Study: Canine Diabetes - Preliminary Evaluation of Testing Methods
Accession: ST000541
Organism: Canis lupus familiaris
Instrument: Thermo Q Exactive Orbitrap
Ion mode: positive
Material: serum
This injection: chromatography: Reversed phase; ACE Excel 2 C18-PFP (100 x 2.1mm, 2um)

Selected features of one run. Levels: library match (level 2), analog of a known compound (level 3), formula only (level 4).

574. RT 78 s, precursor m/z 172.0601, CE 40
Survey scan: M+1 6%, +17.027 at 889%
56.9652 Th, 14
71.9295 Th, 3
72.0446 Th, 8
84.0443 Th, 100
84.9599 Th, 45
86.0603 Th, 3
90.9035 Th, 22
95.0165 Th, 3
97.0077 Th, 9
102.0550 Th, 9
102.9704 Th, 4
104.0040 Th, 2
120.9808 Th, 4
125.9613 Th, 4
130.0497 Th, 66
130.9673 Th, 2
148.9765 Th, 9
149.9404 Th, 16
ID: The ion is C7H10NO4+. (p = 1.00).
Annotated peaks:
72.0446 C3H6NO+
84.0443 C4H6NO+
102.0550 C4H8NO2+
130.0497 C5H8NO3+
Possible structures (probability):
N-acetyl-dl-glutamic acid, CC(=O)NC(CCC(=O)O)C(=O)O as [M+H-H2O]+ (0.28)
1-acetyl-5-oxopyrrolidine-2-carboxylic acid, CC(=O)N1C(=O)CCC1C(=O)O as [M+H]+ (0.06)
acetyl 5-oxopyrrolidine-2-carboxylate, CC(=O)OC(=O)C1CCC(=O)N1 as [M+H]+ (0.03)
not listed (0.63)

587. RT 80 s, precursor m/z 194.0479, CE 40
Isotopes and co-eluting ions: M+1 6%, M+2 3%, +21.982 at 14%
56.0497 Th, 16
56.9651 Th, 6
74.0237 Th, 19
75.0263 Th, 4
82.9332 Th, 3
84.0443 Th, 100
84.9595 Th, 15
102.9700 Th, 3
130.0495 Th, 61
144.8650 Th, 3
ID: C6H12NO4S+; most likely C6H11NO4S as [M+H]+. No structure assigned. Likely class: Carboxylic acids and derivatives. (p = 0.96).
Annotated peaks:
56.0497 C3H6N+
74.0237 C2H4NO2+
84.0443 C4H6NO+
130.0495 C5H8NO3+

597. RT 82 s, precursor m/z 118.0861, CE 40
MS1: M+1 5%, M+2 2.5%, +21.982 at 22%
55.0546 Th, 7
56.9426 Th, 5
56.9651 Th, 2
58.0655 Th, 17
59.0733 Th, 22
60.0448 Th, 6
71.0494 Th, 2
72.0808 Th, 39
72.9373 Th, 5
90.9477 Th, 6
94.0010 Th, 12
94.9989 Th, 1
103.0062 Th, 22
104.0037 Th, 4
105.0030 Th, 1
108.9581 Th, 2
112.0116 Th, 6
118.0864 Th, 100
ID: The ion is C5H12NO2+. (p = 1.00).
Annotated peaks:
55.0546 C4H7+
58.0655 C3H8N+
60.0448 C2H6NO+
71.0494 C4H7O+
72.0808 C4H10N+
118.0864 C5H12NO2+ precursor

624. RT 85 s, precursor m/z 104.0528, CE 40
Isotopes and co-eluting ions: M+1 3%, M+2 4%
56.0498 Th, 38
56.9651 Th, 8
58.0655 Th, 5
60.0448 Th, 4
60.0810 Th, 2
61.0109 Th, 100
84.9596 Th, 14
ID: The ion is C4H10NS+. May be an in-source fragment. (p = 1.00).
Annotated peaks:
56.0498 C3H6N+
58.0655 C3H8N+
61.0109 C2H5S+

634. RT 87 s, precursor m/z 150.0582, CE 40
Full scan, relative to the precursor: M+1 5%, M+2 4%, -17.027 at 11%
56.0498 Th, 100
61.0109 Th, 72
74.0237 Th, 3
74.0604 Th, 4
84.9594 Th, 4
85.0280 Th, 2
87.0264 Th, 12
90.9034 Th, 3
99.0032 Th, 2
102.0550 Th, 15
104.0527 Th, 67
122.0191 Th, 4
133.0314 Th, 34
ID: Neutral formula C5H11NO2S ([M+H]+); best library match Methionine, SMILES CSCCC(N)C(=O)O. Belongs to Organic acids and derivatives > Carboxylic acids and derivatives.
Annotated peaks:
56.0498 C3H6N+
61.0109 C2H5S+
74.0237 C2H4NO2+
74.0604 C3H8NO+
85.0280 C4H5O2+
87.0264 C4H7S+
102.0550 C4H8NO2+
104.0527 C4H10NS+
133.0314 C5H9O2S+

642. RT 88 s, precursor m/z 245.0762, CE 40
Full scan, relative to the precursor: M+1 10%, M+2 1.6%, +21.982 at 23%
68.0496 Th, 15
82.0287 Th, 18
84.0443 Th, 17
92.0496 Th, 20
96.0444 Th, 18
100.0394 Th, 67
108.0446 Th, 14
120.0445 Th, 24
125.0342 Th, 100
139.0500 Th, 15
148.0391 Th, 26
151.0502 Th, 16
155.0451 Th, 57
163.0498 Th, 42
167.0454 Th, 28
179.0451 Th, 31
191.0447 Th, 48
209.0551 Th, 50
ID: C9H12N2O6, [M+H]+: Pseudouridine or an isomer (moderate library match). OCC1OC(c2cnc(O)nc2O)C(O)C1O. Class: Nucleoside and nucleotide analogues.
Annotated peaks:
68.0496 C4H6N+
82.0287 C4H4NO+
84.0443 C4H6NO+
92.0496 C6H6N+
96.0444 C5H6NO+
108.0446 C6H6NO+
120.0445 C7H6NO+
125.0342 C5H5N2O2+
139.0500 C6H7N2O2+
148.0391 C8H6NO2+
151.0502 C7H7N2O2+
155.0451 C6H7N2O3+
163.0498 C8H7N2O2+
167.0454 C7H7N2O3+
179.0451 C8H7N2O3+
191.0447 C9H7N2O3+

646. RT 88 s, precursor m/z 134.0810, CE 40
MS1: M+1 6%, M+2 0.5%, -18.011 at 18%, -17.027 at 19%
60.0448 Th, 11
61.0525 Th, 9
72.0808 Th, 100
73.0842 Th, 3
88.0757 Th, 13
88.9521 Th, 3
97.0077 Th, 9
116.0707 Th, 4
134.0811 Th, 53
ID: C5H12NO3+; most likely C5H11NO3 as [M+H]+. No structure assigned. (p = 0.87).
Annotated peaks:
60.0448 C2H6NO+
72.0808 C4H10N+
88.0757 C4H10NO+
116.0707 C5H10NO2+
134.0811 C5H12NO3+ precursor

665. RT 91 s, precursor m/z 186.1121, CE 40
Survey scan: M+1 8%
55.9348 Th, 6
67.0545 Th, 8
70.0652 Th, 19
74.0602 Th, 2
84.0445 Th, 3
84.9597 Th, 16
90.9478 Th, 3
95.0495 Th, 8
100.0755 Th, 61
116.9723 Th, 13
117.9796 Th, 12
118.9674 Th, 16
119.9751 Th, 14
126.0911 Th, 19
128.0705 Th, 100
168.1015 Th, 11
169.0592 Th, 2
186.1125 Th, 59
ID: C9H16NO3+; most likely C9H15NO3 as [M+H]+. No structure assigned. Likely class: Carboxylic acids and derivatives. (p = 0.92).
Annotated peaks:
67.0545 C5H7+
70.0652 C4H8N+
95.0495 C6H7O+
100.0755 C5H10NO+
126.0911 C7H12NO+
128.0705 C6H10NO2+
168.1015 C9H14NO2+
186.1125 C9H16NO3+ precursor
Possible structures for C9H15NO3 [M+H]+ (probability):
CC(=O)CCN1CCCC1C(=O)O (in silico) (0.18)
not listed (0.82)

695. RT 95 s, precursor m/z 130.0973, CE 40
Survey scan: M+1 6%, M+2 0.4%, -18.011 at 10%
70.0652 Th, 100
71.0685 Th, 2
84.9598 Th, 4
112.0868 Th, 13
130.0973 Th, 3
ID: The ion is C5H12N3O+. (p = 0.91).
Annotated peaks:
70.0652 C4H8N+
112.0868 C5H10N3+
130.0973 C5H12N3O+ precursor

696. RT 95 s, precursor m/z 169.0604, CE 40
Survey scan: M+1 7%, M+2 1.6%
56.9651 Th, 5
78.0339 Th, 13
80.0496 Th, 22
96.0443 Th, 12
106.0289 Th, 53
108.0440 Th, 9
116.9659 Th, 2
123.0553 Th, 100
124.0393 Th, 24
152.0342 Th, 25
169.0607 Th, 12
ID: C7H9N2O3+; most likely C7H8N2O3 as [M+H]+. No structure assigned. (p = 0.96).
Annotated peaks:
78.0339 C5H4N+
80.0496 C5H6N+
96.0443 C5H6NO+
106.0289 C6H4NO+
108.0440 C6H6NO+
123.0553 C6H7N2O+
124.0393 C6H6NO2+
152.0342 C7H6NO3+
169.0607 C7H9N2O3+ precursor

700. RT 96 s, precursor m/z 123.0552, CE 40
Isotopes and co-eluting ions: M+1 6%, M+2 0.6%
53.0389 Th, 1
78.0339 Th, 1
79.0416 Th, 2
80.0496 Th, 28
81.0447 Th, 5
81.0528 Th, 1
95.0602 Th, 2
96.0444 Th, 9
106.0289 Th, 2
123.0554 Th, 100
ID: Level 2: Nicotinamide | C6H6N2O | [M+H]+ | NC(=O)c1cccnc1 Ambiguous: Isonicotinamide (NC(=O)c1ccncc1) fits too. Compound class: Organoheterocyclic compounds / Pyridines and derivatives. May be an in-source fragment of 696.
Annotated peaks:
53.0389 C4H5+
78.0339 C5H4N+
80.0496 C5H6N+
95.0602 C5H7N2+
96.0444 C5H6NO+
106.0289 C6H4NO+
123.0554 C6H7N2O+ precursor

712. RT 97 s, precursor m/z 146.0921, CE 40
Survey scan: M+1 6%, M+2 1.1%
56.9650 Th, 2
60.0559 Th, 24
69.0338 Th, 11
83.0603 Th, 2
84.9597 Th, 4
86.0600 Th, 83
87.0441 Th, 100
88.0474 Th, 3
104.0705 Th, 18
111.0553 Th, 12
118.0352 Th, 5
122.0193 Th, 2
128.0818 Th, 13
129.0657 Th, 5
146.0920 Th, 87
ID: [M+H]+, C5H11N3O2, N=C(N)NCCCC(=O)O, 4-guanidinobutanoic acid [level 2]. (Organic acids and derivatives / Carboxylic acids and derivatives).
Annotated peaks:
69.0338 C4H5O+
83.0603 C4H7N2+
86.0600 C4H8NO+
87.0441 C4H7O2+ (piece *CCCC(=O)O)
104.0705 C4H10NO2+
111.0553 C5H7N2O+
128.0818 C5H10N3O+
129.0657 C5H9N2O2+
146.0920 C5H12N3O2+ precursor
